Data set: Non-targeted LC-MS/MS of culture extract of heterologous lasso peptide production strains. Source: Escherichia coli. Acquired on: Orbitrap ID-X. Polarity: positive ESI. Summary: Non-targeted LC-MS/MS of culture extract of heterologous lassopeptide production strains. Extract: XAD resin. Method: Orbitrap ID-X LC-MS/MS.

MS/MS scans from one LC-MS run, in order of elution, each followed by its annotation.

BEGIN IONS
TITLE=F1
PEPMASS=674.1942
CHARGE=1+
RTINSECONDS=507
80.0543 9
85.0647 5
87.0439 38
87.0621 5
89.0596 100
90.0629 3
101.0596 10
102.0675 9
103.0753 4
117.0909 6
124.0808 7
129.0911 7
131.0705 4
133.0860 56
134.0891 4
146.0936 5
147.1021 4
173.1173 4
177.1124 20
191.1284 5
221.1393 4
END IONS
Ion C28H36NO18+; neutral C28H32O18, RDBE 13; structure open.
Peak assignments: m/z 191.1284 C9H19O4+; m/z 177.1124 C8H17O4+; m/z 131.0705 C6H11O3+; m/z 129.0911 C7H13O2+; m/z 117.0909 C6H13O2+; m/z 101.0596 C5H9O2+; m/z 89.0596 C4H9O2+; m/z 87.0439 C4H7O2+; m/z 85.0647 C5H9O+

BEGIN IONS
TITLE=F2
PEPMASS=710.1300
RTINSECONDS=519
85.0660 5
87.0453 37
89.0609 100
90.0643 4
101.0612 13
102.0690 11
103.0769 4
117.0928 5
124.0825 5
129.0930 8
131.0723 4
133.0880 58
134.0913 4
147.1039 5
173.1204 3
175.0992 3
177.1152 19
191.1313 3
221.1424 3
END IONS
No annotation.

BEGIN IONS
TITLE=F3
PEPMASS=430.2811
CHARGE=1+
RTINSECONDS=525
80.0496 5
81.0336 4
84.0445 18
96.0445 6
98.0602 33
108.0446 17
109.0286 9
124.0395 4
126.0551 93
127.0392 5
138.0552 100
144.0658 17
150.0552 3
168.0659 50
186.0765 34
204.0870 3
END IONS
Ion formula C22H40NO7+; adduct and structure open. Likely class: Organooxygen compounds.
Ranked candidates for C22H41NO8 [M+H-H2O]+: CCCCCCCCCCCC(O)CC(=O)OC1C(O)C(CO)OC(O)C1NC(C)=O (9%); something else (91%)
Peak assignments: m/z 186.0765 C8H12NO4+; m/z 168.0659 C8H10NO3+; m/z 144.0658 C6H10NO3+; m/z 138.0552 C7H8NO2+; m/z 127.0392 C6H7O3+; m/z 126.0551 C6H8NO2+; m/z 124.0395 C6H6NO2+; m/z 109.0286 C6H5O2+; m/z 108.0446 C6H6NO+; m/z 98.0602 C5H8NO+; m/z 96.0445 C5H6NO+; m/z 84.0445 C4H6NO+; m/z 80.0496 C5H6N+

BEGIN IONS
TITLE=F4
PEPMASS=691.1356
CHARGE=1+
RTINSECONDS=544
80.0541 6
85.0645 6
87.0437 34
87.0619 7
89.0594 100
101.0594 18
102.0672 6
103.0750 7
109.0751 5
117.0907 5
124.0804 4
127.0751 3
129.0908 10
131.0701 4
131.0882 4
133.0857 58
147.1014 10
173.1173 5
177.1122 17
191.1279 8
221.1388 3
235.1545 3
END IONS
C27H31O21+ fits the precursor and fragments; [M+H]+ of C27H30O21. Structure not assigned.
Peak assignments: m/z 191.1279 C9H19O4+; m/z 177.1122 C8H17O4+; m/z 173.1173 C9H17O3+; m/z 147.1014 C7H15O3+; m/z 131.0701 C6H11O3+; m/z 129.0908 C7H13O2+; m/z 117.0907 C6H13O2+; m/z 103.0750 C5H11O2+; m/z 101.0594 C5H9O2+; m/z 89.0594 C4H9O2+; m/z 87.0437 C4H7O2+; m/z 85.0645 C5H9O+

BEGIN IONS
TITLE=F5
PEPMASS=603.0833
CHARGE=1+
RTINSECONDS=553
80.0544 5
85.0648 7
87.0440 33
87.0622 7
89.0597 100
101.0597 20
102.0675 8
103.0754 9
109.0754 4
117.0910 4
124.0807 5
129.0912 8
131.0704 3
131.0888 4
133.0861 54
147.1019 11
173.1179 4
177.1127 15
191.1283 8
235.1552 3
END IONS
C23H23O19+ fits the precursor and fragments; [M+H]+ of C23H22O19. Structure not assigned.
Peak assignments: m/z 147.1019 C7H15O3+; m/z 129.0912 C7H13O2+; m/z 103.0754 C5H11O2+; m/z 101.0597 C5H9O2+; m/z 89.0597 C4H9O2+; m/z 87.0440 C4H7O2+; m/z 85.0648 C5H9O+

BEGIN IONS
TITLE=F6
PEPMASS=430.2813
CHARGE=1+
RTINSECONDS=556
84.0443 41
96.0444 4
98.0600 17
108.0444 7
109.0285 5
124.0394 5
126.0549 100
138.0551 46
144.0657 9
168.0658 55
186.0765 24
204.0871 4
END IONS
Ion formula C22H40NO7+; adduct and structure open. Likely class: Organooxygen compounds.
Ranked candidates for C22H41NO8 [M+H-H2O]+: CCCCCCCCCCCC(O)CC(=O)OC1C(O)C(CO)OC(O)C1NC(C)=O (9%); something else (91%)
Peak assignments: m/z 186.0765 C8H12NO4+; m/z 168.0658 C8H10NO3+; m/z 144.0657 C6H10NO3+; m/z 138.0551 C7H8NO2+; m/z 126.0549 C6H8NO2+; m/z 124.0394 C6H6NO2+; m/z 109.0285 C6H5O2+; m/z 108.0444 C6H6NO+; m/z 98.0600 C5H8NO+; m/z 84.0443 C4H6NO+

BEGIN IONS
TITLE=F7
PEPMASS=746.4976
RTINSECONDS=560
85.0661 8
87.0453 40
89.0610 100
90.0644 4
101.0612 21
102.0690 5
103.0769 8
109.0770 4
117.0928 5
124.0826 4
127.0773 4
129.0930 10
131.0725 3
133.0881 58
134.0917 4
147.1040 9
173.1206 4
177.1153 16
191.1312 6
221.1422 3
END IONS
Unknown.

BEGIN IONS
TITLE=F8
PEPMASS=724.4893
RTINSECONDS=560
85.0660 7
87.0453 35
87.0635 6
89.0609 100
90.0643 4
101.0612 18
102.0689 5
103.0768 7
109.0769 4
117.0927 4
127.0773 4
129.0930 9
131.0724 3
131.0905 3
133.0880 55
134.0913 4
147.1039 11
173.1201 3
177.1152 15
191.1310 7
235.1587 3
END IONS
Unassigned.

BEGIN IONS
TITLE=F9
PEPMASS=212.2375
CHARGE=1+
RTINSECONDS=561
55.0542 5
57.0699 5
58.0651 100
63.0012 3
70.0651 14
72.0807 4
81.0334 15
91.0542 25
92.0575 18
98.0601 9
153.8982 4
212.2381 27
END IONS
Ion formula C14H30N+; adduct and structure open.
Peak assignments: m/z 212.2381 precursor; m/z 70.0651 C4H8N+ loss of C10H22; m/z 58.0651 C3H8N+ loss of C11H22; m/z 57.0699 C4H9+ loss of C10H21N; m/z 55.0542 C4H7+ loss of C10H23N

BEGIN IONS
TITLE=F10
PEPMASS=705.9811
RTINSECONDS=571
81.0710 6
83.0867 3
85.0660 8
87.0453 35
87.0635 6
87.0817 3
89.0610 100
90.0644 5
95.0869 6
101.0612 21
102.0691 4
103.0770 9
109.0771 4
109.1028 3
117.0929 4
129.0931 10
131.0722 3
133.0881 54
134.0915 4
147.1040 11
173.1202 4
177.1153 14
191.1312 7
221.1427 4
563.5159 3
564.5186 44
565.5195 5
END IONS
Unknown.

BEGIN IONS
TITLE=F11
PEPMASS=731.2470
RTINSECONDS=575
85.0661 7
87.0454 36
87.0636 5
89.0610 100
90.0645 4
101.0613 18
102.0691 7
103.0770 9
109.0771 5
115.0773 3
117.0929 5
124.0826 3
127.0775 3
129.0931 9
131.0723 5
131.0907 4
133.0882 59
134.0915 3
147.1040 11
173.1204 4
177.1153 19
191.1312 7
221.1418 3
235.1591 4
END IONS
No annotation.

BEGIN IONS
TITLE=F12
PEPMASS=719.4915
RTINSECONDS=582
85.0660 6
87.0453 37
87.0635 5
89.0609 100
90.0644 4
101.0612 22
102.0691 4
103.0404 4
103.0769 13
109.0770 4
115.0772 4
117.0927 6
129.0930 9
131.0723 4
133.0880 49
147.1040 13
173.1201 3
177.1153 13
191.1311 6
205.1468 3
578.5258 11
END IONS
No annotation.

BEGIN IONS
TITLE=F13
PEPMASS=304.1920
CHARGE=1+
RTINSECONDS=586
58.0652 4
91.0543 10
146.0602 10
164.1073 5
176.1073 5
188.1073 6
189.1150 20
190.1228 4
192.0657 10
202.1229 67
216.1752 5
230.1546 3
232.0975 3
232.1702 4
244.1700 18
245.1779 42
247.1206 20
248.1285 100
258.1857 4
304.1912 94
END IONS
Ion formula C18H26NO3+; adduct and structure open.
Peak assignments: m/z 304.1912 precursor; m/z 258.1857 C17H24NO+ loss of CH2O2; m/z 248.1285 C14H18NO3+ loss of C4H8; m/z 247.1206 C14H17NO3+•; m/z 245.1779 C16H23NO+•; m/z 244.1700 C16H22NO+ loss of C2H4O2; m/z 216.1752 C15H22N+ loss of C3H4O3; m/z 202.1229 C13H16NO+ loss of C5H10O2; m/z 192.0657 C10H10NO3+ loss of C8H16; m/z 189.1150 C12H15NO+•; m/z 188.1073 C12H14NO+ loss of C6H12O2; m/z 176.1073 C11H14NO+ loss of C7H12O2; m/z 164.1073 C10H14NO+ loss of C8H12O2; m/z 146.0602 C9H8NO+ loss of C9H18O2; m/z 91.0543 C7H7+

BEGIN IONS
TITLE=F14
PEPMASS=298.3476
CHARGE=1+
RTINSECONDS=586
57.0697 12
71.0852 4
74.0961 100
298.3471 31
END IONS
Ion formula C20H44N+; adduct and structure open. Likely class: Organonitrogen compounds.
Peak assignments: m/z 298.3471 precursor; m/z 74.0961 C4H12N+; m/z 57.0697 C4H9+

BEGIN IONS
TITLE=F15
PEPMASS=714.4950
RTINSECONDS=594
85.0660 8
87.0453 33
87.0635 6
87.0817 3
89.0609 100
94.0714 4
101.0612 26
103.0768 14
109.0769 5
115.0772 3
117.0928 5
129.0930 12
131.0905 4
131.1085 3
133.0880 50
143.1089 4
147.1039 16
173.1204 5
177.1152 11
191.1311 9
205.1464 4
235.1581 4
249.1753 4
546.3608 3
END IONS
No confident match or formula.

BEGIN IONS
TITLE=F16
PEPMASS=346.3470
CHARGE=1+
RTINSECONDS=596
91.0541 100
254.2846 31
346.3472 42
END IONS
Ion formula C24H44N+; adduct and structure open. Likely class: Benzene and substituted derivatives.
Ranked candidates: benzyl-dimethyl-pentadecylazanium, CCCCCCCCCCCCCCC[N+](C)(C)Cc1ccccc1 as [M]+ (39%); N-benzylheptadecan-1-amine, CCCCCCCCCCCCCCCCCNCc1ccccc1 as [M+H]+ (10%); N-benzyl-N-methylhexadecan-1-amine, CCCCCCCCCCCCCCCCN(C)Cc1ccccc1 as [M+H]+ (3%); something else (48%)
Peak assignments: m/z 346.3472 precursor; m/z 254.2846 C17H36N+ loss of C7H8; m/z 91.0541 C7H7+

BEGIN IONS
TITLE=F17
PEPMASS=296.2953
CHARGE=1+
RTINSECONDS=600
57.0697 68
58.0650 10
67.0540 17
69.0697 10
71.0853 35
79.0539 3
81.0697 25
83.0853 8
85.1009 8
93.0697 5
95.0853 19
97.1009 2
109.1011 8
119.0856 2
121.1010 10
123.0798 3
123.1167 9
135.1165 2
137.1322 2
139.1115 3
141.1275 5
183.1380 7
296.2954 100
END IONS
Ion formula C19H38NO+; adduct and structure open.
Peak assignments: m/z 296.2954 precursor; m/z 141.1275 C9H17O+ loss of C10H21N; m/z 139.1115 C9H15O+ loss of C10H23N; m/z 123.1167 C9H15+ loss of C10H23NO; m/z 121.1010 C9H13+ loss of C10H25NO; m/z 109.1011 C8H13+ loss of C11H25NO; m/z 95.0853 C7H11+; m/z 93.0697 C7H9+; m/z 85.1009 C6H13+; m/z 83.0853 C6H11+; m/z 81.0697 C6H9+; m/z 79.0539 C6H7+; m/z 71.0853 C5H11+; m/z 69.0697 C5H9+; m/z 67.0540 C5H7+; m/z 58.0650 C3H8N+; m/z 57.0697 C4H9+

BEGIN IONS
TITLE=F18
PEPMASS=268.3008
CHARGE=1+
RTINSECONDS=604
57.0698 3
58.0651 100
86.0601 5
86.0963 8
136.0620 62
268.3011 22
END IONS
Ion formula C18H38N+; adduct and structure open. Possibly formed in the source.
Peak assignments: m/z 268.3011 precursor; m/z 86.0963 C5H12N+ loss of C13H26; m/z 58.0651 C3H8N+
